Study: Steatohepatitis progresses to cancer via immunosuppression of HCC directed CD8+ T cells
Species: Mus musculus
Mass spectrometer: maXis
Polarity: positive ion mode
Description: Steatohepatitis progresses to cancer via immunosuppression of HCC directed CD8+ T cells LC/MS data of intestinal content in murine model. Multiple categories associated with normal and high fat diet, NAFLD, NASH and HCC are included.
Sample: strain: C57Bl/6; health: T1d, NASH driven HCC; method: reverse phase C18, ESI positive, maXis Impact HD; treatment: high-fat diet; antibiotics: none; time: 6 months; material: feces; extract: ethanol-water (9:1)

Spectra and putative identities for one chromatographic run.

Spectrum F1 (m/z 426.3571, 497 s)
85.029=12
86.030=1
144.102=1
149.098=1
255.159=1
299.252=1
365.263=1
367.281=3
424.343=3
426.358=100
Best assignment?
Fragments are those of a acylcarnitine. Mass fits CAR 18:1, C25H47NO4, as [M+H]+. Double-bond position and branching are not determined.
Fragment ions: 144.102 C7H14NO2+ | 255.159 C14H23O4+ | 367.281 C22H39O4+ (C3H9N lost) | 426.358 precursor

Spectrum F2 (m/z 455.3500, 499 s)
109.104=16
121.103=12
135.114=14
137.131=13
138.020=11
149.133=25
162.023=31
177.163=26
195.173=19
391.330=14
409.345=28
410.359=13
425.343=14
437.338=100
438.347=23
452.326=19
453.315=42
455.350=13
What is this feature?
Ion formula C30H47O3+; adduct and structure open.
Fragment ions: 137.131 C10H17+ | 177.163 C13H21+ | 195.173 C13H23O+ | 409.345 C29H45O+ (CH2O2 lost) | 425.343 C29H45O2+ (CH2O lost) | 437.338 C30H45O2+ (H2O lost) | 438.347 C30H46O2+• | 455.350 precursor

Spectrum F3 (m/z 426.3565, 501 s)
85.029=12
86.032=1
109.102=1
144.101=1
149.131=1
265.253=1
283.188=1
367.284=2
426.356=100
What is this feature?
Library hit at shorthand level: CAR 18:1 | C25H47NO4 | [M+H]+. Double-bond position and branching are not determined.
Fragment ions: 144.101 C7H14NO2+ | 265.253 C18H33O+ | 283.188 C16H27O4+ | 367.284 C22H39O4+ (C3H9N lost) | 426.356 precursor

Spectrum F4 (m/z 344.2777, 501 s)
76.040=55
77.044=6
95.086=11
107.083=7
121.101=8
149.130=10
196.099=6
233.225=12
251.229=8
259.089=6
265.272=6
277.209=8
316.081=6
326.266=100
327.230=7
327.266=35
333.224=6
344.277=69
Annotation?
Ion formula C19H38NO4+; adduct and structure open.
Fragment ions: 95.086 C7H11+ | 121.101 C9H13+ | 233.225 C17H29+ | 326.266 C19H36NO3+ (H2O lost) | 344.277 precursor

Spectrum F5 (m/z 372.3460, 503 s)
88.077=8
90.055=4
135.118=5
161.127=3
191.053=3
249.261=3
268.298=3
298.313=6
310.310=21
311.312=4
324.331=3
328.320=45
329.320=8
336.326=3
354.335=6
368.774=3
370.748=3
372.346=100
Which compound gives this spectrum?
Ion formula C22H46NO3+; adduct and structure open.
Fragment ions: 90.055 C3H8NO2+ | 268.298 C18H38N+ | 310.310 C20H40NO+ (C2H6O2 lost) | 328.320 C20H42NO2+ (C2H4O lost) | 336.326 C22H42NO+ (2 H2O lost) | 354.335 C22H44NO2+ (H2O lost) | 372.346 precursor

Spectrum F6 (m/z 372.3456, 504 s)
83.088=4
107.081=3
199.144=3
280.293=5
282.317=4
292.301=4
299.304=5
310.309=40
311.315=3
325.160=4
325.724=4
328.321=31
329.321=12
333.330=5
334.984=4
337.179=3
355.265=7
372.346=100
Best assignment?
Ion formula C22H46NO3+; adduct and structure open.
Fragment ions: 310.309 C20H40NO+ (C2H6O2 lost) | 328.321 C20H42NO2+ (C2H4O lost) | 372.346 precursor

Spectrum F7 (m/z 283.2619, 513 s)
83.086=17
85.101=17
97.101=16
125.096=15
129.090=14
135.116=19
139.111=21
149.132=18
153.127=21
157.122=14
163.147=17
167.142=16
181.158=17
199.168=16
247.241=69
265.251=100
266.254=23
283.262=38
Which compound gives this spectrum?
Ion formula C18H35O2+; adduct and structure open.
Fragment ions: 85.101 C6H13+ | 97.101 C7H13+ | 125.096 C8H13O+ | 129.090 C7H13O2+ | 135.116 C10H15+ | 139.111 C9H15O+ | 149.132 C11H17+ | 153.127 C10H17O+ | 157.122 C9H17O2+ | 167.142 C11H19O+ | 181.158 C12H21O+ | 199.168 C12H23O2+ (C6H12 lost) | 247.241 C18H31+ (2 H2O lost) | 265.251 C18H33O+ (H2O lost) | 283.262 precursor

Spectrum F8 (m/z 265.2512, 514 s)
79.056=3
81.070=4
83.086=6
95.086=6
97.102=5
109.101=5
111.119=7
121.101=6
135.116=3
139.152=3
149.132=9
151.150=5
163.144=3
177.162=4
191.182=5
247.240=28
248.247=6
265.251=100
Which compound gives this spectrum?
Ion formula C18H33O+; adduct and structure open.
Fragment ions: 81.070 C6H9+ | 83.086 C6H11+ | 95.086 C7H11+ | 97.102 C7H13+ | 109.101 C8H13+ | 121.101 C9H13+ | 135.116 C10H15+ | 149.132 C11H17+ | 177.162 C13H21+ (C5H12O lost) | 247.240 C18H31+ (H2O lost) | 265.251 precursor

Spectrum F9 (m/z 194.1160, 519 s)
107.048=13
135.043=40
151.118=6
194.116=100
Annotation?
Ion formula C11H16NO2+; adduct and structure open.
Fragment ions: 107.048 C7H7O+ (C4H9NO lost) | 135.043 C8H7O2+ (C3H9N lost) | 194.116 precursor

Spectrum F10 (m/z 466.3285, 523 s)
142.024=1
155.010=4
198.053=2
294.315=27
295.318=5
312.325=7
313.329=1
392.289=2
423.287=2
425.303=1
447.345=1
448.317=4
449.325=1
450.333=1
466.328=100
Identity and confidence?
C23H49NO6P+; most likely C23H48NO6P as [M+H]+. No structure assigned.
Possible structures for C23H48NO6P [M+H]+ (probability): CCCCCCCCC=CCCCCCCCCNCCOP(=O)(O)OCC(O)CO (in silico), p=9% | none of these, p=91%
Fragment ions: 155.010 C3H8O5P+ | 198.053 C5H13NO5P+ | 294.315 C20H40N+ | 312.325 C20H42NO+ | 392.289 C20H43NO4P+ (C3H6O2 lost) | 423.287 C21H44O6P+ (C2H5N lost) | 448.317 C23H47NO5P+ (H2O lost) | 466.328 precursor

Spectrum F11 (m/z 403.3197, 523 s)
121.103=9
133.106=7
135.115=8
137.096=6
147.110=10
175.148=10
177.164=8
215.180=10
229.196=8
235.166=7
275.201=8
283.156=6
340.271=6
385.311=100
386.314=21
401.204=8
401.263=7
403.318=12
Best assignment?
Ion formula C26H43O3+; adduct and structure open.
Fragment ions: 135.115 C10H15+ | 137.096 C9H13O+ | 175.148 C13H19+ | 177.164 C13H21+ | 215.180 C16H23+ | 229.196 C17H25+ | 275.201 C18H27O2+ | 385.311 C26H41O2+ (H2O lost) | 403.318 precursor

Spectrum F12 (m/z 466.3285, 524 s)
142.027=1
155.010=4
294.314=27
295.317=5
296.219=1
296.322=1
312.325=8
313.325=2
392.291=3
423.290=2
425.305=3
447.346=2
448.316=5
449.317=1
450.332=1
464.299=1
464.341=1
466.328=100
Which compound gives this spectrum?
C23H49NO6P+; most likely C23H48NO6P as [M+H]+. No structure assigned.
Possible structures for C23H48NO6P [M+H]+ (probability): CCCCCCCCC=CCCCCCCCCNCCOP(=O)(O)OCC(O)CO (in silico), p=9% | none of these, p=91%
Fragment ions: 142.027 C2H9NO4P+ | 155.010 C3H8O5P+ | 294.314 C20H40N+ | 312.325 C20H42NO+ | 392.291 C20H43NO4P+ (C3H6O2 lost) | 448.316 C23H47NO5P+ (H2O lost) | 466.328 precursor

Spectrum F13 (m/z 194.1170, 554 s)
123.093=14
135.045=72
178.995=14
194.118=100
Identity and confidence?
Ion formula C11H16NO2+; adduct and structure open.
Fragment ions: 135.045 C8H7O2+ (C3H9N lost) | 194.118 precursor

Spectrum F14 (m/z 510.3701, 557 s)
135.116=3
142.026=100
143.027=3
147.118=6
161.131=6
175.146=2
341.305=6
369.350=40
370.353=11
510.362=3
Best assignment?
[M+H]+ of C29H52NO4P; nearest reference CC(C)CCCC(C)C1CCC2C3CC=C4CC(OP(=O)(O)OCCN)CCC4(C)C3CCC12C, or a close isomer.
Fragment ions: 135.116 C10H15+ | 142.026 C2H9NO4P+ | 161.131 C12H17+ | 175.146 C13H19+ | 369.350 C27H45+

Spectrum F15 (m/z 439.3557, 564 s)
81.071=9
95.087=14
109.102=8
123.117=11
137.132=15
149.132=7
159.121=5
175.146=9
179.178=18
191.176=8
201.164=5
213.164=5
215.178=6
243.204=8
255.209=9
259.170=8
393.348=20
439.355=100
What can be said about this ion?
Ion formula C30H47O2+; adduct and structure open.
Fragment ions: 81.071 C6H9+ | 109.102 C8H13+ | 123.117 C9H15+ | 137.132 C10H17+ | 149.132 C11H17+ | 175.146 C13H19+ | 179.178 C13H23+ | 201.164 C15H21+ | 213.164 C16H21+ | 215.178 C16H23+ | 255.209 C19H27+ | 259.170 C17H23O2+ | 393.348 C29H45+ (CH2O2 lost) | 439.355 precursor

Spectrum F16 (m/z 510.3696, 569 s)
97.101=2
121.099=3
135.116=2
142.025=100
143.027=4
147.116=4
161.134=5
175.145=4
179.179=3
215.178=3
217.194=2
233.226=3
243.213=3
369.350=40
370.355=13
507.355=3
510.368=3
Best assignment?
C29H52NO4P, [M+H]+: CC(C)CCCC(C)C1CCC2C3CC=C4CC(OP(=O)(O)OCCN)CCC4(C)C3CCC12C or an isomer (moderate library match).
Fragment ions: 97.101 C7H13+ | 135.116 C10H15+ | 142.025 C2H9NO4P+ | 147.116 C11H15+ | 179.179 C13H23+ | 215.178 C16H23+ | 217.194 C16H25+ | 233.226 C17H29+ | 369.350 C27H45+ | 510.368 precursor

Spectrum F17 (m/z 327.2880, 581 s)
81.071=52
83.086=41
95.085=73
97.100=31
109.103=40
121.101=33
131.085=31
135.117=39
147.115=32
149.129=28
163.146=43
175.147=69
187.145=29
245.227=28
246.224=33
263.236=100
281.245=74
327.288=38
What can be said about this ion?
Best ion formula, uncertain: C20H39O3+.
Fragment ions: 83.086 C6H11+ | 95.085 C7H11+ | 97.100 C7H13+ | 121.101 C9H13+ | 131.085 C10H11+ | 135.117 C10H15+ | 175.147 C13H19+ | 245.227 C18H29+ (C2H10O3 lost) | 263.236 C18H31O+ (C2H8O2 lost) | 281.245 C18H33O2+ (C2H6O lost) | 327.288 precursor

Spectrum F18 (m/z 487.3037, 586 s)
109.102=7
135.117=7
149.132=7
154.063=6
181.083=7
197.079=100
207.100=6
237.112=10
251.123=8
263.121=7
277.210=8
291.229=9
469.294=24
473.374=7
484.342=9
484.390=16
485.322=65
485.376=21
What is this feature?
Ion formula C29H43O6+; adduct and structure open.
Possible structures for C29H42O6 [M+H]+ (probability): Kendomycin, CC1=CC(C)CCC2OC(C3=C(O)C(=O)C(C)=C4OC(O)(C=C43)C(C)CC(C)C1)C(C)C(O)C2C, p=18% | none of these, p=82%
Fragment ions: 109.102 C8H13+ | 135.117 C10H15+ | 149.132 C11H17+ | 197.079 C10H13O4+ | 207.100 C12H15O3+ | 237.112 C13H17O4+ | 469.294 C29H41O5+ (H2O lost)

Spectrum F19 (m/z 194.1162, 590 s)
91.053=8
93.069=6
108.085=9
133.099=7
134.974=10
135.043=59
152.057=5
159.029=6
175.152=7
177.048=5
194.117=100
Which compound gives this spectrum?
Ion formula C11H16NO2+; adduct and structure open.
Fragment ions: 91.053 C7H7+ | 93.069 C7H9+ | 135.043 C8H7O2+ (C3H9N lost) | 194.117 precursor

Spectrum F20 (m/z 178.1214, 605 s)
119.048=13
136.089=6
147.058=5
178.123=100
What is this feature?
Ion formula C11H16NO+; adduct and structure open.
Fragment ions: 119.048 C8H7O+ (C3H9N lost) | 136.089 C9H12O+• | 178.123 precursor
